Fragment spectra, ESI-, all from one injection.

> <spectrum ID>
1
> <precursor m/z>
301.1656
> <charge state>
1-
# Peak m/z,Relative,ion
59.014,1.000,C2H3O2-
87.009,0.425,C3H3O3-
197.154,0.332,C12H21O2-
295.297,0.243,
301.166,0.322,precursor
END
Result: Ion formula C15H25O6-; adduct and structure open. Confidence 0.97. Retention time: 15.5 min. CE 30.

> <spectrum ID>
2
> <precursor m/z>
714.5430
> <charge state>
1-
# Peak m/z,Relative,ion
140.012,0.062,C2H7NO4P-
241.217,0.112,C15H29O2-
267.234,0.026,
269.248,0.194,C17H33O2-
281.249,1.000,C18H33O2-
282.251,0.065,
432.290,0.047,
450.297,0.099,
714.545,0.106,precursor
END
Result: Likely formula C40H78NO7P ([M-H]-, ion C40H77NO7P-). Class: Glycerophospholipids. Confidence 0.98. Retention time: 15.5 min. CE 30.

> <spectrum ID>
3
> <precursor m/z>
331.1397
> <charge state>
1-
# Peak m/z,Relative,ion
59.014,1.000,C2H3O2-
85.915,0.093,
87.009,0.138,C3H3O3-
143.072,0.082,C7H11O3-
241.064,0.076,
271.118,0.187,C13H19O6-
281.809,0.081,
316.049,0.075,
END
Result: Ion formula C15H23O8-; adduct and structure open. Confidence 0.99. Retention time: 15.5 min. CE 30.

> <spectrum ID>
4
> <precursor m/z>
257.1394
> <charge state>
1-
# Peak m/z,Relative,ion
57.035,0.375,C3H5O-
59.014,0.264,C2H3O2-
63.005,0.227,
87.009,0.598,C3H3O3-
139.006,0.246,
153.092,0.518,C9H13O2-
189.990,0.223,
257.140,1.000,precursor
END
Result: Ion formula C13H21O5-; adduct and structure open. Confidence 0.99. Retention time: 15.5 min. CE 30.

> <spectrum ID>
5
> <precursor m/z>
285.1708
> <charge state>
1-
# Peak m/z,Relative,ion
59.014,1.000,C2H3O2-
87.009,0.436,C3H3O3-
END
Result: Ion formula C15H25O5-; adduct and structure open. Confidence 0.93. Retention time: 15.5 min. CE 30.

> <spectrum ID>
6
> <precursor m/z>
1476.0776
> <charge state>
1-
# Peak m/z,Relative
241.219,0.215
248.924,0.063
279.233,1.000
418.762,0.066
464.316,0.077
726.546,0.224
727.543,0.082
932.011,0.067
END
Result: Not annotated. Retention time: 15.5 min. CE 30.

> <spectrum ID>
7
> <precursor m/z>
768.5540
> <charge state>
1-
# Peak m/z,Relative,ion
231.261,0.068,
277.217,1.000,C18H29O2-
278.223,0.100,
305.249,0.330,C20H33O2-
306.254,0.273,
307.263,0.402,
311.296,0.478,C20H39O2-
492.086,0.072,
508.346,0.114,
516.621,0.066,
602.370,0.075,
END
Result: Likely formula C43H80NO8P ([M-H]-, ion C43H79NO8P-). Class: Glycerophospholipids. Confidence 0.98. Retention time: 15.6 min. CE 30.

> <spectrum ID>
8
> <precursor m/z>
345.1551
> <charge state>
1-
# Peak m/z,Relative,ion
55.976,0.178,
59.014,1.000,C2H3O2-
87.009,0.218,C3H3O3-
97.066,0.198,C6H9O-
113.061,0.247,C6H9O2-
132.970,0.146,
154.167,0.173,
262.038,0.175,
330.857,0.146,
345.156,0.229,precursor
END
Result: Ion formula C16H25O8-; adduct and structure open. Confidence 0.97. Retention time: 15.6 min. CE 30.

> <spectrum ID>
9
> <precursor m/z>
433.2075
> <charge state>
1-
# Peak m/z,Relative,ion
59.014,1.000,C2H3O2-
64.931,0.167,
87.009,0.233,C3H3O3-
134.908,0.181,
244.976,0.288,
END
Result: Ion formula C20H33O10-; adduct and structure open. This ion alone may not settle the call. Confidence 0.94. Retention time: 15.6 min. CE 30.

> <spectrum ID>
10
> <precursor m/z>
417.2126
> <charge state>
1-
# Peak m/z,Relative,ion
57.034,0.093,C3H5O-
59.014,1.000,C2H3O2-
87.010,0.096,
91.948,0.093,
139.981,0.097,
143.072,0.111,C7H11O3-
169.026,0.080,
END
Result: Ion formula C20H33O9-; adduct and structure open. Confidence 0.97. Retention time: 15.6 min. CE 30.

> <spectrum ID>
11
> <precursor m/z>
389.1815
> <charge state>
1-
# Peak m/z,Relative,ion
59.014,1.000,C2H3O2-
87.009,0.051,C3H3O3-
99.046,0.043,C5H7O2-
209.839,0.034,
232.183,0.041,
235.899,0.038,
330.272,0.034,
END
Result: Ion formula C18H29O9-; adduct and structure open. Confidence 0.98. Retention time: 15.6 min. CE 30.

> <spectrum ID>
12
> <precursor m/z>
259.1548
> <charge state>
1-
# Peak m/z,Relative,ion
59.014,0.770,C2H3O2-
87.009,1.000,C3H3O3-
111.082,0.259,C7H11O-
121.104,0.200,
138.001,0.209,
143.072,0.300,C7H11O3-
199.161,0.191,
259.156,0.710,precursor
END
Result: Ion formula C13H23O5-; adduct and structure open. Confidence 1.00. Retention time: 15.6 min. CE 30.

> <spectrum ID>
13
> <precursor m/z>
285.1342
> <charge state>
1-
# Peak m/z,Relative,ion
59.014,1.000,C2H3O2-
87.009,0.386,C3H3O3-
91.890,0.378,
END
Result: Ion formula C14H21O6-; adduct and structure open. Confidence 0.92. Retention time: 15.6 min. CE 30.

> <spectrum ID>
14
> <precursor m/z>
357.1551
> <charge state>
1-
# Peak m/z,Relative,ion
59.014,1.000,C2H3O2-
77.003,0.213,
87.009,0.472,C3H3O3-
143.071,0.333,C7H11O3-
157.088,0.245,C8H13O3-
160.095,0.211,
219.835,0.232,
END
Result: Ion formula C17H25O8-; adduct and structure open. Confidence 0.96. Retention time: 15.6 min. CE 30.

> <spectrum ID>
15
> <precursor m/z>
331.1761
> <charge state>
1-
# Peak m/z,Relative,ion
59.014,1.000,C2H3O2-
87.008,0.167,C3H3O3-
113.061,0.096,C6H9O2-
127.041,0.078,C6H7O3-
271.120,0.208,
295.716,0.091,
313.136,0.097,
331.178,0.141,precursor
END
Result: Ion formula C16H27O7-; adduct and structure open. Confidence 0.98. Retention time: 15.6 min. CE 30.

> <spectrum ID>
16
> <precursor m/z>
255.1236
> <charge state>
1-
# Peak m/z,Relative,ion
57.034,0.798,C3H5O-
59.014,0.869,C2H3O2-
87.009,1.000,C3H3O3-
255.124,0.993,precursor
END
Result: Ion formula C13H19O5-; adduct and structure open. Confidence 1.00. Retention time: 15.6 min. CE 30.

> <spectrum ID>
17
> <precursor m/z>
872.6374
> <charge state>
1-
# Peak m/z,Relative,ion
168.043,0.029,
281.248,0.047,C18H33O2-
283.264,0.032,
295.264,1.000,C19H35O2-
296.267,0.068,
307.265,0.035,
309.279,0.043,C20H37O2-
520.340,0.037,
798.602,0.194,C45H85NO8P-
799.610,0.036,
END
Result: Fragments are those of a phosphatidylcholine. Mass fits PC 19:1_19:1, C46H88NO8P, as [M+CH3COO]-. Chain lengths come from the fragments; sn-positions and double-bond positions are open. Retention time: 15.6 min. CE 30.

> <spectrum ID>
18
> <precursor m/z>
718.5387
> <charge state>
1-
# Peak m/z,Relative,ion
140.012,0.049,C2H7NO4P-
241.216,0.108,C15H29O2-
255.233,0.074,C16H31O2-
269.210,0.021,
269.248,1.000,C17H33O2-
270.253,0.077,
281.249,0.032,
283.265,0.029,
293.070,0.028,
297.282,0.056,
361.133,0.085,
466.293,0.034,
718.540,0.082,precursor
END
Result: PE 17:0_17:0, C39H78NO8P, [M-H]-; phosphatidylethanolamine by its class-specific fragments. Branching and the place of the chain on the backbone are not determined. Retention time: 15.6 min. CE 30.

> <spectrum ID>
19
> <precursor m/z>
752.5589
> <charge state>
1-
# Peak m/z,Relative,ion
281.249,0.865,C18H33O2-
282.253,0.056,
293.250,0.040,
303.234,0.065,C20H31O2-
304.236,0.086,
305.241,0.039,
307.264,1.000,C20H35O2-
308.269,0.063,
446.306,0.043,
464.314,0.096,C23H47NO6P-
472.321,0.028,
490.330,0.058,C25H49NO6P-
END
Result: Likely formula C43H80NO7P ([M-H]-, ion C43H79NO7P-). Class: Glycerophospholipids. Confidence 0.99. Retention time: 15.6 min. CE 30.

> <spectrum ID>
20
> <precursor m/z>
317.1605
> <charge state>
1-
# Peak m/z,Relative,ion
57.034,0.161,C3H5O-
59.014,1.000,C2H3O2-
87.009,0.437,C3H3O3-
99.045,0.594,C5H7O2-
113.061,0.247,C6H9O2-
133.048,0.121,
278.690,0.158,
281.969,0.134,
317.161,0.369,precursor
END
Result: Ion formula C15H25O7-; adduct and structure open. Confidence 0.92. Retention time: 15.6 min. CE 30.

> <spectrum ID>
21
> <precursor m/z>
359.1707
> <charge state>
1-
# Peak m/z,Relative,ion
57.034,0.148,C3H5O-
59.014,1.000,C2H3O2-
79.918,0.112,
87.009,0.150,C3H3O3-
159.016,0.121,
309.097,0.110,
END
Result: Ion formula C17H27O8-; adduct and structure open. Confidence 0.99. Retention time: 15.6 min. CE 30.

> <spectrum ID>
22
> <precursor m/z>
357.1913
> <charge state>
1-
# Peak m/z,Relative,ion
59.014,1.000,C2H3O2-
87.009,0.594,C3H3O3-
141.880,0.224,
143.071,0.527,C7H11O3-
237.027,0.266,
258.741,0.275,
357.192,0.567,precursor
END
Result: Ion formula C18H29O7-; adduct and structure open. Confidence 0.99. Retention time: 15.6 min. CE 30.

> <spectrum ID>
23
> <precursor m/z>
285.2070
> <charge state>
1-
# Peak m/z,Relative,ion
57.035,0.240,C3H5O-
59.014,0.845,C2H3O2-
87.009,0.292,C3H3O3-
126.862,0.204,
149.044,0.219,
204.957,0.220,
209.145,0.197,
258.986,0.255,
267.197,0.260,C16H27O3-
285.207,1.000,precursor
END
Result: Ion formula C16H29O4-; adduct and structure open. Confidence 0.99. Retention time: 15.6 min. CE 30.

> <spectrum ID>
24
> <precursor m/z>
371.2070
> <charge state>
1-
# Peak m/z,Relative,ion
59.014,1.000,C2H3O2-
87.009,0.393,C3H3O3-
99.047,0.409,
323.916,0.277,
END
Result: Ion formula C19H31O7-; adduct and structure open. Confidence 0.99. Retention time: 15.6 min. CE 30.

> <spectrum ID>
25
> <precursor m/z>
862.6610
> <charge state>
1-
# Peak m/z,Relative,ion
101.024,0.493,C4H5O3-
113.024,0.215,C5H5O3-
119.035,0.313,C4H7O4-
131.035,0.046,C5H7O4-
143.035,0.071,C6H7O4-
161.046,0.062,C6H9O5-
179.056,0.180,C6H11O6-
279.233,0.044,C18H31O2-
281.249,0.089,C18H33O2-
309.316,0.067,C21H41O-
355.321,0.120,C22H43O3-
410.364,1.000,C25H48NO3-
411.366,0.081,
622.578,0.059,C39H76NO4-
640.590,0.168,C39H78NO5-
788.634,0.059,
802.643,0.640,C45H88NO10-
803.648,0.110,
END
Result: Likely formula C45H89NO10 ([M+CH3COO]-, ion C47H92NO12-). Class: Fatty Acyls. Confidence 0.95. Retention time: 15.6 min. CE 30.

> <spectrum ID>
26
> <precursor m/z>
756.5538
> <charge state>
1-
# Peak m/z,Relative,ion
140.012,0.080,C2H7NO4P-
196.038,0.043,C5H11NO5P-
251.203,0.046,C16H27O2-
265.217,0.135,C17H29O2-
267.233,0.266,C17H31O2-
279.233,0.326,C18H31O2-
281.249,1.000,C18H33O2-
282.252,0.089,
283.261,0.025,
293.250,0.051,
295.264,0.558,C19H35O2-
297.281,0.103,C19H37O2-
307.264,0.044,C20H35O2-
308.269,0.067,
309.279,0.089,C20H37O2-
311.297,0.057,
492.311,0.032,
756.557,0.178,precursor
END
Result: Fragments are those of a phosphatidylethanolamine. Mass fits PE 18:1_19:1, C42H80NO8P, as [M-H]-. Retention time: 15.6 min. CE 30.

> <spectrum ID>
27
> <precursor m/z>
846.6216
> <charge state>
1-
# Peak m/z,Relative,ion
168.043,0.125,C4H11NO4P-
224.068,0.029,
267.234,0.033,
269.249,0.915,C17H33O2-
270.252,0.050,
281.249,0.180,C18H33O2-
283.264,0.104,C18H35O2-
295.264,1.000,C19H35O2-
296.268,0.049,
297.282,0.052,
303.234,0.072,
494.324,0.045,C24H49NO7P-
520.340,0.045,C26H51NO7P-
772.587,0.453,C43H83NO8P-
773.611,0.191,
END
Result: Fragments are those of a phosphatidylcholine. Mass fits PC 17:0_19:1, C44H86NO8P, as [M+CH3COO]-. Chain lengths come from the fragments; sn-positions and double-bond positions are open. Retention time: 15.6 min. CE 30.

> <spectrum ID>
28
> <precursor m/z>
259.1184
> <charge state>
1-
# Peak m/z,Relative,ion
59.014,0.435,C2H3O2-
62.993,0.121,
75.949,0.116,
87.008,0.728,C3H3O3-
110.871,0.119,
113.061,0.121,C6H9O2-
135.081,0.133,C9H11O-
143.072,0.157,C7H11O3-
259.120,1.000,precursor
END
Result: Ion formula C12H19O6-; adduct and structure open. May be an in-source fragment. Confidence 0.99. Retention time: 15.6 min. CE 30.

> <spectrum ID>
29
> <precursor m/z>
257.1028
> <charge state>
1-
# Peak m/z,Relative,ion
73.029,0.385,C3H5O2-
153.093,1.000,C9H13O2-
155.071,0.499,C8H11O3-
257.103,0.863,precursor
END
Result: Ion formula C12H17O6-; adduct and structure open. Confidence 0.99. Retention time: 15.6 min. CE 30.

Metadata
Sample origin: Caenorhabditis elegans
Instrument: Thermo Orbitrap ID-X Tribrid
Time: day 1 adult
Genotype: wild type
Method: negative mode lipidomics, C18
Material: whole worms (day 1 adults)
Medium: NGM plates with OP50, 51 mM NaCl
Run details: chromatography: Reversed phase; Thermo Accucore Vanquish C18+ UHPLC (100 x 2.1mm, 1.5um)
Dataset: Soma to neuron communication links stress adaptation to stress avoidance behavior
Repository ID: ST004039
